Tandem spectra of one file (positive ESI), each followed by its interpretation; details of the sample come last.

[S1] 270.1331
270.1368: 370 (C13H20NO5+ precursor), 253.1064: 315 (C13H17O5+ loss of NH3), 252.1229: 288 (C13H18NO4+ loss of H2O), 235.0967: 620 (C13H15O4+ loss of H2O + NH3), 195.0654: 356 (C10H11O4+ loss of C3H9NO), 189.0912: 394 (C12H13O2+ loss of CH7NO3), 180.0419: 253 (C9H8O4+•), 177.0548: 999 (C10H9O3+ loss of C3H11NO2), 100.0758: 695 (C5H10NO+), 57.0339: 306 (C3H5O+)
What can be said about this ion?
Tentative composition C13H20NO5+. RT 2.6 min.

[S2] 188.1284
188.1283: 60 (C9H18NO3+ precursor), 147.1213: 48, 146.1177: 999 (C7H16NO2+ loss of C2H2O), 129.1106: 47, 128.1071: 983 (C7H14NO+ loss of C2H4O2), 104.1071: 50 (C5H14NO+ loss of C4H4O2), 86.0965: 688 (C5H12N+), 72.0445: 294 (C3H6NO+), 69.0700: 120 (C5H9+), 60.0447: 103 (C2H6NO+)
Identity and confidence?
Likely formula C9H17NO3 ([M+H]+, ion C9H18NO3+). Likely class: Carboxylic acids and derivatives. RT 2.6 min.
Candidates for C9H17NO3 [M+H]+, with the chance of each: 5-acetamidopentyl acetate, CC(=O)NCCCCCOC(C)=O: 0.28; not listed: 0.72

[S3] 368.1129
368.1126: 220 (C20H18NO6+ precursor), 334.0792: 83, 333.0755: 558 (C20H13O5+ loss of H2O + NH3), 332.0918: 123 (C20H14NO4+ loss of 2 H2O), 316.0686: 99, 315.0653: 759 (C20H11O4+ loss of 2 H2O + NH3), 308.0635: 118, 307.0602: 999 (C18H11O5+ loss of C2H7NO), 291.0653: 185 (C18H11O4+ loss of C2H7NO2), 289.0497: 360
Best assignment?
Likely formula C20H17NO6 ([M+H]+, ion C20H18NO6+). Likely class: Naphthacenes. RT 2.6 min.
Candidates for C20H17NO6 [M+H]+, with the chance of each: CC(O)C1(N)CC(=O)c2c(O)c3c(c(O)c2C1)C(=O)c1ccccc1C3=O (in silico): 0.09; CC(=O)C1Cc2c(O)c3c(c(O)c2C(N)(O)C1)C(=O)c1ccccc1C3=O: 0.05; NCC(=O)C1Cc2c(O)c3c(c(O)c2C(O)C1)C(=O)c1ccccc1C3=O: 0.05; not listed: 0.81

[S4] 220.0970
220.0968: 334 (C12H14NO3+ precursor), 177.1027: 49, 160.0758: 126 (C10H10NO+ loss of C2H4O2), 159.0918: 85, 144.0656: 999 (C6H10NO3+ loss of C6H4), 121.0285: 304 (C7H5O2+ loss of C5H9NO), 98.0601: 108 (C5H8NO+), 82.0652: 673 (C5H8N+), 55.0546: 49 (C4H7+)
Identity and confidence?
Ion formula C12H14NO3+; adduct and structure open. RT 2.6 min.

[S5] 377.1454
377.1458: 999 (C17H21N4O6+ precursor), 359.1363: 49 (C17H19N4O5+ loss of H2O), 244.0913: 63, 243.0878: 825 (C12H11N4O2+ (piece *n1c2nc(=O)[nH]c(=O)c-2nc2cc(C)c(C)cc21)), 172.0872: 40 (C10H10N3+), 99.0442: 75 (C5H7O2+), 81.0336: 36 (C5H5O+), 69.0337: 83 (C4H5O+), 57.0339: 50 (C3H5O+)
Best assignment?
Neutral formula C17H20N4O6 ([M+H]+); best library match Riboflavin, SMILES Cc1cc2nc3c(=O)[nH]c(=O)nc-3n(CC(O)C(O)C(O)CO)c2cc1C. Compound class: Organoheterocyclic compounds > Pteridines and derivatives. RT 2.7 min.

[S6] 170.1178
170.1177: 999 (C9H16NO2+ precursor), 142.1228: 309 (C8H16NO+ loss of CO), 135.0806: 348 (C9H11O+ loss of H2O + NH3), 125.0962: 797 (C8H13O+ loss of CH3NO), 125.0599: 406 (C7H9O2+ loss of C2H7N), 124.1122: 378 (C8H14N+ loss of CH2O2), 107.0856: 705 (C8H11+ loss of CH5NO2), 97.1013: 730 (C7H13+ loss of C2H3NO2), 83.0856: 505 (C6H11+ loss of C3H5NO2), 79.0543: 263 (C6H7+ loss of C3H9NO2)
Identity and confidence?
Ion formula C9H16NO2+; adduct and structure open. RT 2.7 min.

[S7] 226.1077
208.0971: 482 (C11H14NO3+ loss of H2O), 180.1021: 999 (C10H14NO2+ loss of CH2O2), 162.0914: 101 (C10H12NO+ loss of CH2O2 + H2O), 150.0915: 203 (C9H12NO+ loss of C2H4O3), 122.0602: 110 (C7H8NO+), 120.0809: 93 (C8H10N+), 108.0445: 327 (C6H6NO+), 101.0599: 253 (C5H9O2+), 80.0496: 129 (C5H6N+), 55.0546: 76 (C4H7+)
What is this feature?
Likely formula C11H15NO4 ([M+H]+, ion C11H16NO4+). RT 2.7 min.
Candidates for C11H15NO4 [M+H]+, with the chance of each: 5-[2-formyl-5-(hydroxymethyl)pyrrol-1-yl]pentanoic acid, O=Cc1ccc(CO)n1CCCCC(=O)O (in silico): 0.11; not listed: 0.89

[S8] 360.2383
360.2383: 999 (C18H34NO6+ precursor), 260.1494: 83 (C12H22NO5+), 172.1334: 68 (C9H18NO2+), 159.0654: 115 (C7H11O4+), 146.1177: 691 (C7H16NO2+), 123.1169: 230 (C9H15+), 115.0391: 51 (C5H7O3+), 106.0864: 89 (C4H12NO2+), 102.0915: 278 (C5H12NO+), 81.0700: 61 (C6H9+)
What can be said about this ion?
Likely formula C18H33NO6 ([M+H]+, ion C18H34NO6+). RT 2.7 min.
Candidates for C18H33NO6 [M+H]+, with the chance of each: COC(=O)CCC(=O)OC1CC(C)(C)N(OCC(C)(C)O)C(C)(C)C1: 0.04; CC(C)(O)CON1C(C)(C)CC(OC(=O)CCCC(=O)O)CC1(C)C: 0.03; CC1(C)CC(O)CC(C)(C)N1CCOCCOC(=O)CCCC(=O)O (in silico): 0.03; not listed: 0.90

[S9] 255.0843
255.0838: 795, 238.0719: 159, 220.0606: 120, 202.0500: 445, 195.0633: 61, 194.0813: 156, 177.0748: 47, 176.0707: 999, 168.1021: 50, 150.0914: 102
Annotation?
Unassigned. RT 2.7 min.

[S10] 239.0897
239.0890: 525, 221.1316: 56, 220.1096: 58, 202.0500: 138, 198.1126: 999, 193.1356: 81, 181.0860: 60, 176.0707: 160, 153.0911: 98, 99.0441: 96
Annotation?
Not annotated. RT 2.7 min.

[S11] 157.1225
139.1119: 999 (C9H15O+ loss of H2O), 139.0756: 165, 121.1013: 678, 97.0649: 582 (C6H9O+ loss of C3H8O), 95.0856: 236 (C7H11+ loss of C2H6O2), 95.0128: 173, 93.0700: 427 (C7H9+ loss of C2H8O2), 83.0492: 300 (C5H7O+ loss of C4H10O), 81.0700: 748 (C6H9+ loss of C3H8O2), 69.0700: 250 (C5H9+ loss of C4H8O2)
What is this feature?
Likely formula C9H16O2 ([M+H]+, ion C9H17O2+). RT 2.7 min.
Candidates for C9H16O2 [M+H]+, with the chance of each: Delta-nonalactone, CCCCC1CCCC(=O)O1: 0.06; 4-(2-hydroxypropan-2-yl)cyclohexan-1-one, CC(C)(O)C1CCC(=O)CC1: 0.04; not listed: 0.90

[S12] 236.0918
236.0918: 999 (C12H14NO4+ precursor), 218.0812: 619 (C12H12NO3+ loss of H2O), 217.0844: 56, 207.1131: 56, 192.0656: 91 (C10H10NO3+ loss of C2H4O), 165.0661: 56, 158.0602: 48 (C10H8NO+ loss of C2H6O3), 153.0659: 96, 148.0757: 128 (C9H10NO+ loss of C3H4O3), 114.0551: 100 (C5H8NO2+)
Best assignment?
Ion formula C12H14NO4+; adduct and structure open. RT 2.8 min.

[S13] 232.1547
215.1472: 65, 215.1190: 59, 215.0826: 93, 214.1439: 999 (C11H20NO3+ loss of H2O), 199.0866: 57, 196.1334: 461 (C11H18NO2+ loss of 2 H2O), 172.0954: 129, 171.0918: 197, 144.0445: 69, 62.0603: 189 (C2H8NO+)
Best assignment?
Ion formula C11H22NO4+; adduct and structure open. RT 2.8 min.

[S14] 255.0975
238.0715: 155 (C11H12NO5+ loss of NH3), 220.0605: 123 (C11H10NO4+ loss of H2O + NH3), 202.0500: 451 (C11H8NO3+ loss of 2 H2O + NH3), 194.0813: 139 (C10H12NO3+ loss of CH3NO2), 177.0744: 65, 176.0707: 999 (C10H10NO2+ loss of CH5NO3)
What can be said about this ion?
Ion formula C11H15N2O5+; adduct and structure open. RT 2.8 min.

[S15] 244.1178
227.0917: 257 (C11H15O5+ loss of NH3), 225.1125: 75, 209.0810: 741 (C11H13O4+ loss of H2O + NH3), 191.0704: 999 (C11H11O3+ loss of 2 H2O + NH3), 189.0912: 77, 173.0598: 184 (C11H9O2+ loss of H9NO3), 165.0912: 78 (C10H13O2+ loss of CH5NO3), 163.0754: 154 (C10H11O2+ loss of CH7NO3), 145.0649: 98 (C10H9O+ loss of CH9NO4), 109.0285: 134 (C6H5O2+)
Which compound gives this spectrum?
Ion formula C11H18NO5+; adduct and structure open. RT 2.8 min.

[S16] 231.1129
231.1134: 298 (C13H15N2O2+ precursor), 214.1440: 132, 213.0661: 145, 199.0868: 384 (C12H11N2O+ loss of CH4O), 196.1334: 55, 172.0953: 56, 171.0918: 999 (C11H11N2+ loss of C2H4O2), 123.1169: 49, 120.0576: 62
Identity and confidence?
Likely formula C13H14N2O2 ([M+H]+, ion C13H15N2O2+). RT 2.8 min.

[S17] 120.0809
120.0808: 999 (C8H10N+ precursor), 103.0543: 257 (C8H7+ loss of NH3), 95.0491: 32, 93.0699: 243 (C7H9+ loss of HCN), 92.0495: 537 (C6H6N+ loss of C2H4), 91.0543: 102 (C7H7+ loss of CH3N), 79.0543: 25 (C6H7+ loss of C2H3N), 65.0388: 55 (C5H5+ loss of C3H5N)
What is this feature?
Ion formula C8H10N+; adduct and structure open. RT 2.8 min.

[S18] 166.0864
166.0860: 62 (C9H12NO2+ precursor), 148.0392: 103, 121.0841: 59, 120.0807: 999 (C8H10N+ loss of CH2O2), 120.0446: 166 (C7H6NO+ loss of C2H6O), 84.9597: 49
Best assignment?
Ion formula C9H12NO2+; adduct and structure open. Likely class: Carboxylic acids and derivatives. May be an in-source fragment. RT 2.8 min.

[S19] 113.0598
113.0597: 999 (C6H9O2+ precursor), 96.0808: 61, 96.0080: 224, 95.0492: 137 (C6H7O+ loss of H2O), 85.0648: 55 (C5H9O+ loss of CO), 71.0492: 115 (C4H7O+ loss of C2H2O), 70.0288: 362, 69.0336: 519 (C4H5O+ loss of C2H4O), 68.0496: 66, 67.0544: 156 (C5H7+ loss of CH2O2)
What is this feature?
Ion formula C6H9O2+; adduct and structure open. RT 2.8 min.
Candidates for C6H10O3 [M+H-H2O]+, with the chance of each: (Hydroxyethyl)methacrylate, C=C(C)C(=O)OCCO: 0.14; not listed: 0.86

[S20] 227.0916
209.0807: 242 (C11H13O4+ loss of H2O), 208.0969: 210, 191.1066: 295, 191.0704: 999 (C11H11O3+ loss of 2 H2O), 180.1020: 454, 173.0598: 332 (C11H9O2+ loss of 3 H2O), 163.0754: 259 (C10H11O2+ loss of CH2O2 + H2O), 145.0649: 246 (C10H9O+ loss of CH6O4), 109.0285: 296 (C6H5O2+), 108.0444: 154
Which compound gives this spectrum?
Ion formula C11H15O5+; adduct and structure open. RT 2.8 min.

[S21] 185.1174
185.1172: 713 (C10H17O3+ precursor), 167.1067: 668 (C10H15O2+ loss of H2O), 149.0962: 281 (C10H13O+ loss of 2 H2O), 123.1169: 339 (C9H15+ loss of CH2O3), 121.1012: 999, 104.0342: 690, 102.0914: 312, 83.0855: 388 (C6H11+), 81.0699: 900 (C6H9+), 57.0702: 309 (C4H9+)
What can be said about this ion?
Likely formula C10H16O3 ([M+H]+, ion C10H17O3+). RT 2.8 min.

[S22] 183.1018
183.1026: 999 (C10H15O3+ precursor), 165.0910: 429 (C10H13O2+ loss of H2O), 155.0703: 229 (C8H11O3+ loss of C2H4), 147.0805: 225 (C10H11O+ loss of 2 H2O), 137.0962: 421 (C9H13O+ loss of CH2O2), 123.0441: 601 (C7H7O2+ loss of C3H8O), 113.9637: 271, 109.0648: 217 (C7H9O+ loss of C3H6O2), 105.0699: 351 (C8H9+ loss of C2H6O3), 95.0492: 318 (C6H7O+ loss of C4H8O2)
Identity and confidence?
Ion formula C10H15O3+; adduct and structure open. RT 2.8 min.

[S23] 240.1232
222.1123: 163 (C12H16NO3+ loss of H2O), 206.0813: 65 (C11H12NO3+ loss of CH6O), 199.1155: 166, 198.1125: 822 (C10H16NO3+ loss of C2H2O), 194.0809: 48 (C10H12NO3+ loss of C2H6O), 181.0859: 65 (C10H13O3+ loss of C2H5NO), 180.1019: 133 (C10H14NO2+ loss of C2H4O2), 166.0499: 404 (C8H8NO3+ loss of C4H10O), 153.0910: 89 (C9H13O2+ loss of C3H5NO2), 138.0550: 999 (C7H8NO2+)
Identity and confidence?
Likely formula C12H17NO4 ([M+H]+, ion C12H18NO4+). RT 2.8 min.

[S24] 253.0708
236.0918: 151, 236.0638: 83, 235.0601: 999 (C12H11O5+ loss of H2O), 193.0497: 181 (C10H9O4+ loss of C2H4O2), 177.0547: 437 (C10H9O3+ loss of C2H4O3), 161.0597: 92 (C10H9O2+ loss of C2H4O4), 151.0390: 381 (C8H7O3+), 123.1169: 83, 120.0575: 90, 102.0914: 92
Best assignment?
Likely formula C12H12O6 ([M+H]+, ion C12H13O6+). RT 2.8 min.

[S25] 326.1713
326.1708: 999 (C15H24N3O5+ precursor), 309.1428: 209, 308.2206: 187, 308.1608: 378 (C15H22N3O4+ loss of H2O), 298.1762: 590 (C14H24N3O4+ loss of CO), 281.1495: 759 (C14H21N2O4+ loss of CH3NO), 280.1657: 221 (C14H22N3O3+ loss of CH2O2), 189.9951: 170, 168.1019: 218 (C9H14NO2+), 100.0758: 601 (C5H10NO+)
Identity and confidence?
Ion formula C15H24N3O5+; adduct and structure open. RT 2.8 min.

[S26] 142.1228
142.1228: 807 (C8H16NO+ precursor), 125.0235: 89, 97.1013: 120 (C7H13+ loss of CH3NO), 83.0856: 348 (C6H11+ loss of C2H5NO), 81.0700: 45 (C6H9+ loss of C2H7NO), 60.0447: 999 (C2H6NO+ loss of C6H10), 55.0546: 154 (C4H7+ loss of C4H9NO)
What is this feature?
Likely formula C8H15NO ([M+H]+, ion C8H16NO+). RT 2.9 min.
Candidates for C8H15NO [M+H]+, with the chance of each: N-Cyclohexylacetamide, CC(=O)NC1CCCCC1: 0.47; not listed: 0.53

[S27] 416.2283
416.2280: 604 (C20H34NO8+ precursor), 217.1265: 70, 216.1232: 999 (C10H18NO4+), 202.1075: 397 (C9H16NO4+), 159.0653: 214 (C7H11O4+), 123.1169: 394 (C9H15+), 102.0914: 75 (C5H12NO+), 89.0597: 119 (C4H9O2+), 84.0808: 75 (C5H10N+), 81.0700: 102 (C6H9+)
Best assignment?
Likely formula C20H33NO8 ([M+H]+, ion C20H34NO8+). RT 2.9 min.

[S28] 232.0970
232.0968: 373 (C13H14NO3+ precursor), 215.0696: 125 (C13H11O3+ loss of NH3), 171.0919: 45, 138.0550: 999 (C7H8NO2+ loss of C6H6O), 121.0284: 59 (C7H5O2+)
Identity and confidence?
Ion formula C13H14NO3+; adduct and structure open. RT 2.9 min.
Candidates for C13H13NO3 [M+H]+, with the chance of each: O=C1NCCC=C1CC(=O)c1ccc(O)cc1: 0.14; not listed: 0.86

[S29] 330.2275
330.2275: 555 (C17H32NO5+ precursor), 123.1169: 276 (C9H15+), 116.1070: 999 (C6H14NO+), 115.0391: 49 (C5H7O3+), 81.0700: 71 (C6H9+), 76.0758: 100 (C3H10NO+)
What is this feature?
Likely formula C17H31NO5 ([M+H]+, ion C17H32NO5+). Likely class: Fatty Acyls. RT 2.9 min.
Candidates for C17H31NO5 [M+H]+, with the chance of each: COCCN1C(C)(C)CC(OC(=O)CCCC(=O)O)CC1(C)C (in silico): 0.09; COCCN1C(C)(C)CC(OC(=O)CCC(=O)OC)CC1(C)C (in silico): 0.06; not listed: 0.85

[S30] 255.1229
255.1226: 244 (C13H19O5+ precursor), 237.1121: 310 (C13H17O4+ loss of H2O), 219.1016: 516 (C13H15O3+ loss of 2 H2O), 209.1172: 527 (C12H17O3+ loss of CH2O2), 201.0912: 188 (C13H13O2+ loss of 3 H2O), 191.1067: 999 (C12H15O2+ loss of CH2O2 + H2O), 177.0910: 194 (C11H13O2+ loss of C2H6O3), 173.0962: 513 (C12H13O+ loss of CH6O4), 145.1012: 177 (C11H13+), 99.0441: 157 (C5H7O2+)
What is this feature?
Likely formula C13H18O5 ([M+H]+, ion C13H19O5+). RT 2.9 min.

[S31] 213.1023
213.1019: 613 (C13H13N2O+ precursor), 196.0956: 120, 195.0916: 999 (C13H11N2+ loss of H2O), 180.1019: 89, 177.0910: 57, 172.0968: 360, 168.0478: 81, 149.0962: 42, 57.0702: 95
Which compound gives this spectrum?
Likely formula C13H12N2O ([M+H]+, ion C13H13N2O+). RT 2.9 min.
Candidates for C13H12N2O [M+H]+, with the chance of each: Cordysinin C, CC(O)c1nccc2c1[nH]c1ccccc12: 0.16; 2-(9H-beta-Carbolin-1-yl)ethanol, OCCc1nccc2c1[nH]c1ccccc12: 0.10; not listed: 0.74

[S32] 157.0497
157.0496: 999 (C7H9O4+ precursor), 139.1118: 83, 139.0390: 167 (C7H7O3+ loss of H2O), 97.0648: 77, 97.0285: 226 (C5H5O2+ loss of C2H4O2), 95.0128: 322 (C5H3O2+ loss of C2H6O2), 83.0855: 124, 81.0700: 66, 69.0700: 68 (C5H9+ loss of C2O4), 55.0546: 66 (C4H7+)
What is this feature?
Ion formula C7H9O4+; adduct and structure open. RT 2.9 min.

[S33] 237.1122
219.1014: 440 (C13H15O3+ loss of H2O), 209.1171: 211 (C12H17O3+ loss of CO), 201.0910: 208 (C13H13O2+ loss of 2 H2O), 191.1067: 948 (C12H15O2+ loss of CH2O2), 177.0910: 230 (C11H13O2+ loss of C2H4O2), 173.0961: 999 (C12H13O+ loss of CH2O2 + H2O), 163.1117: 277 (C11H15O+ loss of C2H2O3), 159.0805: 244 (C11H11O+ loss of C2H6O3), 145.1012: 404 (C11H13+ loss of C2H4O4), 131.0856: 286 (C10H11+)
Which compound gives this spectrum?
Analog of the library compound (CC(C(=O)O)=C1CCC2(C)CCC(=O)C(C)C2C1=O); mass difference -28.0313, -C2H4. That gives C13H16O4 ([M+H]+). The formula is firmer than the structure. Possibly an in-source product of S30. RT 2.9 min.

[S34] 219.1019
219.1003: 648 (C13H15O3+ precursor), 201.0904: 255 (C13H13O2+ loss of H2O), 201.0654: 218, 191.1067: 286 (C12H15O2+ loss of CO), 173.0961: 999 (C12H13O+ loss of CH2O2), 173.0725: 242, 163.1118: 238 (C11H15O+ loss of C2O2), 159.0805: 416 (C11H11O+ loss of C2H4O2), 145.1012: 335 (C11H13+ loss of C2H2O3), 131.0856: 202 (C10H11+ loss of C3H4O3)
Annotation?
Ion formula C13H15O3+; adduct and structure open. Possibly an in-source product of S30. RT 2.9 min.

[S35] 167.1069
167.1066: 281 (C10H15O2+ precursor), 149.0961: 221 (C10H13O+ loss of H2O), 125.0597: 155 (C7H9O2+ loss of C3H6), 123.0805: 319 (C8H11O+ loss of C2H4O), 121.1012: 999, 120.0809: 196, 107.0856: 140 (C8H11+ loss of C2H4O2), 93.0699: 403 (C7H9+ loss of C3H6O2), 81.0699: 174 (C6H9+ loss of C4H6O2), 79.0543: 307 (C6H7+ loss of C4H8O2)
Annotation?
Formula only (level 4): ion C10H15O2+; adduct uncertain. RT 2.9 min.

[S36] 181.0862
181.0856: 999 (C10H13O3+ precursor), 163.0754: 393 (C10H11O2+ loss of H2O), 157.0496: 65, 137.0599: 78 (C8H9O2+ loss of C2H4O), 135.0916: 84, 135.0804: 125 (C9H11O+ loss of CH2O2), 121.1012: 75, 107.0856: 77 (C8H11+ loss of C2H2O3), 95.0492: 80 (C6H7O+ loss of C4H6O2), 93.0699: 117 (C7H9+ loss of C3H4O3)
Which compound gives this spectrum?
Ion formula C10H13O3+; adduct and structure open. RT 2.9 min.

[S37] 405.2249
405.2254: 999 (C21H34NaO6+ precursor), 388.2164: 151, 387.2144: 818 (C21H32NaO5+ loss of H2O), 362.1906: 61, 258.0920: 59, 247.1670: 253 (C14H24NaO2+)
Which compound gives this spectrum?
Likely formula C21H34O6 ([M+Na]+, ion C21H34NaO6+). Likely class: Prenol lipids. RT 2.9 min.

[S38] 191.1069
191.1064: 999 (C12H15O2+ precursor), 174.0548: 138, 173.0961: 147 (C12H13O+ loss of H2O), 163.1117: 267 (C11H15O+ loss of CO), 149.0961: 158 (C10H13O+ loss of C2H2O), 145.1012: 742 (C11H13+ loss of CH2O2), 145.0649: 127 (C10H9O+ loss of C2H6O), 145.0479: 167, 137.0360: 113, 131.0856: 703 (C10H11+ loss of C2H4O2)
What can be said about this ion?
Precursor ion composition C12H15O2+; no structure assigned. May be an in-source fragment of S33. RT 2.9 min.

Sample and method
Organism: Alternaria
MS platform: Q Exactive
Preparation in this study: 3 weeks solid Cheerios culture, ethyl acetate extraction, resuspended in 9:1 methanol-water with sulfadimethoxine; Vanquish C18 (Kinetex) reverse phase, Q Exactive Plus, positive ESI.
Run details: method: C18 reverse phase, positive ESI, Q Exactive; extract: ethyl acetate; material: fungal culture extract; time: 3 weeks
Project: Chemical and Genetic Fungal Diversity
